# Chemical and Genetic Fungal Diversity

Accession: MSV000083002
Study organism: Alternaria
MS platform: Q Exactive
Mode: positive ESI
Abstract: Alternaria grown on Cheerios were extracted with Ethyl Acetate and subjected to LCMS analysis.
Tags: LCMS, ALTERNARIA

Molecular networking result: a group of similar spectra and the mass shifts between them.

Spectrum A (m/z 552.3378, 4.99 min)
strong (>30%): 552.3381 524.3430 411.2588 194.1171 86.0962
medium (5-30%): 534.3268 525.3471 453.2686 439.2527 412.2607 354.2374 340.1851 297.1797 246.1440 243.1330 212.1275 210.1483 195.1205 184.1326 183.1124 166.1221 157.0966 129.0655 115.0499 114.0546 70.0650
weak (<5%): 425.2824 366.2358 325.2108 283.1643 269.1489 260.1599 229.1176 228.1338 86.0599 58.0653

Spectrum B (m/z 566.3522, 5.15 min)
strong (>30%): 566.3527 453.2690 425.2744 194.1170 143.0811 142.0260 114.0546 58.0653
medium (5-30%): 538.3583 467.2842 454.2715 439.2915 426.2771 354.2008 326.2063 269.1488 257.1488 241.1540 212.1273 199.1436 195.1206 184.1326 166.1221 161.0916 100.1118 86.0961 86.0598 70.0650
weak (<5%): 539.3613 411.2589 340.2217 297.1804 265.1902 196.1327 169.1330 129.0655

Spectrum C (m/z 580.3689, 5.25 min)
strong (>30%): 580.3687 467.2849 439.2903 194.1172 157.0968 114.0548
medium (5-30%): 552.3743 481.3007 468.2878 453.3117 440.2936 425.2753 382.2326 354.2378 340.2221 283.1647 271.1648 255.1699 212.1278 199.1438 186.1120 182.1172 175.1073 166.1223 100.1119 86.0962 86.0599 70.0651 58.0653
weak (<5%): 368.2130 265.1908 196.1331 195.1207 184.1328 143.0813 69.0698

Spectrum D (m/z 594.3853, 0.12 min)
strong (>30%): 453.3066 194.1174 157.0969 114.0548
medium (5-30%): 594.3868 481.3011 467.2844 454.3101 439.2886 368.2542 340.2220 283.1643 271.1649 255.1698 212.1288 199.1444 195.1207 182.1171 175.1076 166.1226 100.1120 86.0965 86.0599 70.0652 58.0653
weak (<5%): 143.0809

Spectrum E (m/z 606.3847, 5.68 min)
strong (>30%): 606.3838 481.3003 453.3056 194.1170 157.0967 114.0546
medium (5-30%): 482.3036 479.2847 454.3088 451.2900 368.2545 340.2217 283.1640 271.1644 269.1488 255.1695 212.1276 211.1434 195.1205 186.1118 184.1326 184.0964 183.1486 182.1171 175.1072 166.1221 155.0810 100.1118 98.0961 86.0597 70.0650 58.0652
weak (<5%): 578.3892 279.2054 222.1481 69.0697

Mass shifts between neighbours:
D - C: 14.0164 (+CH2)
C - B: 14.0167 (+CH2)
C - A: 28.0311 (+C2H4)
E - D: 11.9994 (+C)

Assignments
C: Neutral formula C29H49N5O7 ([M+H]+); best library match destruxin B2, SMILES C1(C)C(=O)NCCC(=O)OC(CC(C)C)C(=O)N2CCCC2C(=O)NC(C(C)C)C(=O)N(C)C(C(C)C)C(=O)N1C. Belongs to Organic acids and derivatives / Peptidomimetics.
D: Likely formula C30H51N5O7 ([M+H]+, ion C30H52N5O7+). Class: Peptidomimetics.
B: Ion formula C28H48N5O7+; adduct and structure open. Class: Peptidomimetics.
A: Likely formula C27H45N5O7 ([M+H]+, ion C27H46N5O7+). Class: Peptidomimetics.
E: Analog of Destruxin B (CCC(C)C1NC(=O)C2CCCN2C(=O)C(CC(C)C)OC(=O)CCNC(=O)C(C)N(C)C(=O)C(C(C)C)N(C)C1=O); mass difference +12.0000, +C. That gives C31H51N5O7 ([M+H]+). The scaffold is a hypothesis.
